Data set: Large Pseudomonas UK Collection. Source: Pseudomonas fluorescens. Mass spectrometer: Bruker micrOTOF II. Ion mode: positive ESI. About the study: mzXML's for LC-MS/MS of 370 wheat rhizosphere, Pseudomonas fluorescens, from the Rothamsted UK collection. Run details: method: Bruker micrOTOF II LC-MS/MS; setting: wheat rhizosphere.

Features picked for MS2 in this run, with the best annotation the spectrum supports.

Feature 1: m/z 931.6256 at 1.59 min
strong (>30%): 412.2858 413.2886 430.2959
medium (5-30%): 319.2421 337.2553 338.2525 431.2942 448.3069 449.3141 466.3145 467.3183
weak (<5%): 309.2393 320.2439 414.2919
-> Ion formula C52H87N2O12+; adduct and structure open. Class: Steroids and steroid derivatives.
Assigned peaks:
- 466.3145 C26H44NO6+
- 448.3069 C26H42NO5+
- 431.2942 C30H39O2+
- 430.2959 C26H40NO4+
- 412.2858 C26H38NO3+
- 338.2525 C16H36NO6+
- 319.2421 C24H31+
Candidates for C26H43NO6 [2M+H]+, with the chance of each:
- glycocholic acid, CC(CCC(=O)NCC(=O)O)C1CCC2C3C(O)CC4CC(O)CCC4(C)C3CC(O)C12C (0.30)
- not listed (0.70)

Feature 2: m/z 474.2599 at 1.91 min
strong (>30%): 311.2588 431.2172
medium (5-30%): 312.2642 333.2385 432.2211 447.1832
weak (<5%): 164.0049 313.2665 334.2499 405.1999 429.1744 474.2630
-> Ion C21H42NNaO7P+, likely [M+Na]+ of C21H42NO7P; structure open. Class: Glycerophospholipids.
Assigned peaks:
- 474.2630 C21H42NNaO7P+ (precursor)
- 431.2172 C19H37NaO7P+ (C2H5N lost)
- 311.2588 C19H35O3+ (C2H7NNaO4P lost)

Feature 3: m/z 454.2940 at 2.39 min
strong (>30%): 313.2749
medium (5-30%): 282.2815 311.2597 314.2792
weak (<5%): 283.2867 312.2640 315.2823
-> Ion formula C21H45NO7P+; adduct and structure open. Class: Glycerophospholipids.
Assigned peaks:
- 313.2749 C19H37O3+ (C2H8NO4P lost)

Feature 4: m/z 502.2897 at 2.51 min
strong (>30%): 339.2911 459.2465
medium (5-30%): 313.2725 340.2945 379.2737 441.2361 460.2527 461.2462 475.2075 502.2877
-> Ion C23H46NNaO7P+, likely [M+Na]+ of C23H46NO7P; structure open. Class: Glycerophospholipids.
Assigned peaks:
- 502.2877 C23H46NNaO7P+ (precursor)
- 459.2465 C21H41NaO7P+ (C2H5N lost)
- 441.2361 C21H39NaO6P+ (C2H7NO lost)
- 313.2725 C19H37O3+ (C4H9NNaO4P lost)

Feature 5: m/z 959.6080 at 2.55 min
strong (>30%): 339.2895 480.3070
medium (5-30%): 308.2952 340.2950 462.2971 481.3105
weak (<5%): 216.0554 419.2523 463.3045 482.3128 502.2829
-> Ion formula C46H93N2O14P2+; adduct and structure open. Class: Glycerophospholipids.
Assigned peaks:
- 462.2971 C23H45NO6P+
- 339.2895 C21H39O3+
- 308.2952 C20H38NO+

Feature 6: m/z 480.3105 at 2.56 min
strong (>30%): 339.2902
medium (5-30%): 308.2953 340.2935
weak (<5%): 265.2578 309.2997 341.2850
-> Ion C23H47NO7P+, likely [M+H]+ of C23H46NO7P; structure open. Class: Glycerophospholipids.
Assigned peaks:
- 339.2902 C21H39O3+ (C2H8NO4P lost)
- 308.2953 C20H38NO+ (C3H9O6P lost)

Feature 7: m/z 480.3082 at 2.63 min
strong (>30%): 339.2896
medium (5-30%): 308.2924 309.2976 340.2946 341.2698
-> Ion formula C23H47NO7P+; adduct and structure open. Class: Glycerophospholipids.
Assigned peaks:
- 341.2698 C20H37O4+ (C3H10NO3P lost)
- 339.2896 C21H39O3+ (C2H8NO4P lost)

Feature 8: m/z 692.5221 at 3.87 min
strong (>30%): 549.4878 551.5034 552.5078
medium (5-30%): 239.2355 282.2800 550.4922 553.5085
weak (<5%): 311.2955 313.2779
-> Ion formula C37H75NO8P+; adduct and structure open. Class: Glycerophospholipids.
Assigned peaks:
- 551.5034 C35H67O4+ (C2H8NO4P lost)
- 549.4878 C35H65O4+ (C2H10NO4P lost)
- 282.2800 C18H36NO+

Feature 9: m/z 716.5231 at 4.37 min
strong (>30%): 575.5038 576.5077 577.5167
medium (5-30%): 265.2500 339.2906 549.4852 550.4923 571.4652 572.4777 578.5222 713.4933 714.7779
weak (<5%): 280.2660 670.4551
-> Ion formula C39H75NO8P+; adduct and structure open. Class: Glycerophospholipids.
Assigned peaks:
- 577.5167 C37H69O4+ (C2H6NO4P lost)
- 575.5038 C37H67O4+ (C2H8NO4P lost)
- 339.2906 C21H39O3+

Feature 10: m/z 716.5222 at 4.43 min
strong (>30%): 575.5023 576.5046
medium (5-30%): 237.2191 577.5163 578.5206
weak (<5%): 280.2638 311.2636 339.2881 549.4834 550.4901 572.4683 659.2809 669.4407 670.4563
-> Ion formula C39H75NO8P+; adduct and structure open. Class: Glycerophospholipids.
Assigned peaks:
- 575.5023 C37H67O4+ (C2H8NO4P lost)
- 280.2638 C18H34NO+

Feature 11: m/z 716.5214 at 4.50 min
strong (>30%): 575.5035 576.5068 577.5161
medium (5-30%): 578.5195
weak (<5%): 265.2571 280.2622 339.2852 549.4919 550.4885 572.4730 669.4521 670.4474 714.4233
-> Ion formula C39H75NO8P+; adduct and structure open. Class: Glycerophospholipids.
Assigned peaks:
- 575.5035 C37H67O4+ (C2H8NO4P lost)

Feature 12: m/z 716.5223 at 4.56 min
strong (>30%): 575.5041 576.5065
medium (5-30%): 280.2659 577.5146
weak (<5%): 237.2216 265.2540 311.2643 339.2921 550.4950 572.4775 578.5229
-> Ion formula C39H75NO8P+; adduct and structure open. Class: Glycerophospholipids.
Assigned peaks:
- 575.5041 C37H67O4+ (C2H8NO4P lost)

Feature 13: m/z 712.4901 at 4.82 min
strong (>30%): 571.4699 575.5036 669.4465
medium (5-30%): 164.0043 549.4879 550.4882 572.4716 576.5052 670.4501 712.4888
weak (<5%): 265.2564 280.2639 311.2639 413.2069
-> Ion C37H72NNaO8P+, likely [M+Na]+ of C37H72NO8P; structure open. Class: Glycerophospholipids.
Assigned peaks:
- 712.4888 C37H72NNaO8P+ (precursor)
- 669.4465 C35H67NaO8P+ (C2H5N lost)
- 571.4699 C35H64NaO4+ (C2H8NO4P lost)
- 549.4879 C35H65O4+ (C2H7NNaO4P lost)
- 413.2069 C19H35NaO6P+
- 280.2639 C18H34NO+

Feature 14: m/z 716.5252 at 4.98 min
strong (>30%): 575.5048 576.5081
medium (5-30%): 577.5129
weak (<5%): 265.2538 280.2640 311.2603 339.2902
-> Ion formula C39H75NO8P+; adduct and structure open. Class: Glycerophospholipids.
Assigned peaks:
- 575.5048 C37H67O4+ (C2H8NO4P lost)

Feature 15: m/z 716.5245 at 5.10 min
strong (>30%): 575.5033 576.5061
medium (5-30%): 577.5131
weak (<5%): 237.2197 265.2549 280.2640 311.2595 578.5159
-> Ion formula C39H75NO8P+; adduct and structure open. Class: Glycerophospholipids.
Assigned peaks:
- 575.5033 C37H67O4+ (C2H8NO4P lost)
- 280.2640 C18H34NO+

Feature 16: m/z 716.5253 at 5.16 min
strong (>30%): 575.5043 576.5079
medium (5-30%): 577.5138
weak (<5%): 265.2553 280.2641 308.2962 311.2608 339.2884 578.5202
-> Ion formula C39H75NO8P+; adduct and structure open. Class: Glycerophospholipids.
Assigned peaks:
- 575.5043 C37H67O4+ (C2H8NO4P lost)
- 280.2641 C18H34NO+

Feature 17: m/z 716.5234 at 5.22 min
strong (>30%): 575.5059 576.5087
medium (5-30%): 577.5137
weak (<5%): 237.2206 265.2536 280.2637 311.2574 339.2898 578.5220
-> Ion formula C39H75NO8P+; adduct and structure open. Class: Glycerophospholipids.
Assigned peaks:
- 575.5059 C37H67O4+ (C2H8NO4P lost)

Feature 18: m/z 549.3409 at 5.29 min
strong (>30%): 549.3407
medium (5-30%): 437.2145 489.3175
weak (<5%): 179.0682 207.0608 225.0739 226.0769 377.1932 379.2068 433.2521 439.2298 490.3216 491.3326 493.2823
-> Ion C29H50NaO8+, likely [M+Na]+ of C29H50O8; structure open. Class: Carboxylic acids and derivatives.
Assigned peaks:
- 549.3407 C29H50NaO8+ (precursor)
- 491.3326 C27H48NaO6+ (C2H2O2 lost)
- 489.3175 C27H46NaO6+ (C2H4O2 lost)
- 439.2298 C21H36NaO8+ (C8H14 lost)
- 437.2145 C21H34NaO8+ (C8H16 lost)
- 377.1932 C19H30NaO6+ (C10H20O2 lost)
- 225.0739 C9H14NaO5+
- 179.0682 C8H12NaO3+

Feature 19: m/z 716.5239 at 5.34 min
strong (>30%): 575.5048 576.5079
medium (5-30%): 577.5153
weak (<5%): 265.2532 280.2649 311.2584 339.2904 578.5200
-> Ion formula C39H75NO8P+; adduct and structure open. Class: Glycerophospholipids.
Assigned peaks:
- 575.5048 C37H67O4+ (C2H8NO4P lost)

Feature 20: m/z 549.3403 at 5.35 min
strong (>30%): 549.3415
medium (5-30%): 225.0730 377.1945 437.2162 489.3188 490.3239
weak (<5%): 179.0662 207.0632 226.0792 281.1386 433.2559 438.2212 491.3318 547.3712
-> Ion C29H50NaO8+, likely [M+Na]+ of C29H50O8; structure open. Class: Carboxylic acids and derivatives.
Assigned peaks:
- 549.3415 C29H50NaO8+ (precursor)
- 489.3188 C27H46NaO6+ (C2H4O2 lost)
- 437.2162 C21H34NaO8+ (C8H16 lost)
- 433.2559 C23H38NaO6+ (C6H12O2 lost)
- 377.1945 C19H30NaO6+ (C10H20O2 lost)
- 281.1386 C15H21O5+
- 225.0730 C9H14NaO5+
- 207.0632 C9H12NaO4+

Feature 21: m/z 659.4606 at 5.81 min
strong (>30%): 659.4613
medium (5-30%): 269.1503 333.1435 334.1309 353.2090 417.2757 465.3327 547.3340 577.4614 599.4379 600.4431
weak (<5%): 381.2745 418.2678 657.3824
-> Ion C36H64N2NaO7+, likely [M+Na]+ of C36H64N2O7; structure open.
Assigned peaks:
- 659.4613 C36H64N2NaO7+ (precursor)
- 599.4379 C34H60N2NaO5+ (C2H4O2 lost)
- 547.3340 C28H48N2NaO7+ (C8H16 lost)
- 417.2757 C24H37N2O4+
- 381.2745 C21H37N2O4+
- 353.2090 C21H30NaO3+

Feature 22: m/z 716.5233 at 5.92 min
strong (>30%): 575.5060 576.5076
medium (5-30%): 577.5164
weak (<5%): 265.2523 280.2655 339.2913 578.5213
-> Ion C39H75NO8P+, likely [M+H]+ of C39H74NO8P; structure open. Class: Glycerophospholipids.

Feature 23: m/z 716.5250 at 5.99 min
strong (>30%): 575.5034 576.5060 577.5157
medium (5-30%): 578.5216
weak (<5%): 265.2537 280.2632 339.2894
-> Ion formula C39H75NO8P+; adduct and structure open. Class: Glycerophospholipids.
Assigned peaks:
- 575.5034 C37H67O4+ (C2H8NO4P lost)
- 280.2632 C18H34NO+

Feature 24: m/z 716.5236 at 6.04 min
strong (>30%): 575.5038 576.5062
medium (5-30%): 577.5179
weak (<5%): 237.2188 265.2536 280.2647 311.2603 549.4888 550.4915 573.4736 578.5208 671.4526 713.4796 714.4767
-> Ion formula C39H75NO8P+; adduct and structure open. Class: Glycerophospholipids.
Assigned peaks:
- 577.5179 C37H69O4+ (C2H6NO4P lost)
- 575.5038 C37H67O4+ (C2H8NO4P lost)
- 280.2647 C18H34NO+
- 265.2536 C18H33O+

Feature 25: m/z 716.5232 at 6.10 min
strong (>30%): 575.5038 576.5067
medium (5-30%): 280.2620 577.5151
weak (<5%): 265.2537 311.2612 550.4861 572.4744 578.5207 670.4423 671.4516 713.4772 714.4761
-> Ion formula C39H75NO8P+; adduct and structure open. Class: Glycerophospholipids.
Assigned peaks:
- 575.5038 C37H67O4+ (C2H8NO4P lost)
- 265.2537 C18H33O+

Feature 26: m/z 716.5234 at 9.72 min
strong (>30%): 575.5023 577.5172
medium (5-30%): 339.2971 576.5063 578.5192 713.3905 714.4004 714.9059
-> Ion formula C39H75NO8P+; adduct and structure open. Class: Glycerophospholipids.
Assigned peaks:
- 577.5172 C37H69O4+ (C2H6NO4P lost)
- 575.5023 C37H67O4+ (C2H8NO4P lost)
